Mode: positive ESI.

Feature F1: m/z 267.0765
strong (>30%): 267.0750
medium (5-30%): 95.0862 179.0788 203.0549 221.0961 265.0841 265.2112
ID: Likely formula C10H16N2O3S ([M+Na]+, ion C10H16N2NaO3S+). Another ion of the same compound would help confirm this. Retention time: 47 s.
Assigned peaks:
  95.0862 C7H11+
  267.0750 C10H16N2NaO3S+ (precursor)

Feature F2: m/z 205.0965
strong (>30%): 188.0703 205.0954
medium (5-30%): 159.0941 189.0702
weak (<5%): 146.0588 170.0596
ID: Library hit: Tryptophan; C11H12N2O2; [M+H]+; NC(Cc1c[nH]c2ccccc12)C(=O)O. Retention time: 49 s.
Assigned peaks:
  146.0588 C9H8NO+
  170.0596 C11H8NO+
  188.0703 C11H10NO2+
  205.0954 C11H13N2O2+ (precursor)

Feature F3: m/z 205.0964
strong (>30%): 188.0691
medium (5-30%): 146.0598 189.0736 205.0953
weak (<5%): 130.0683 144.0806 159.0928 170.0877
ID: The ion is C11H13N2O2+. Retention time: 57 s.
Assigned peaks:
  144.0806 C10H10N+
  146.0598 C9H8NO+
  188.0691 C11H10NO2+
  205.0953 C11H13N2O2+ (precursor)

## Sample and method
Species: Staphylococcus aureus
Mass spectrometer: maXis
Extract: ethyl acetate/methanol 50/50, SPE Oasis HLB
Clinical group: atopic dermatitis
Material: bacterial isolate extract
Data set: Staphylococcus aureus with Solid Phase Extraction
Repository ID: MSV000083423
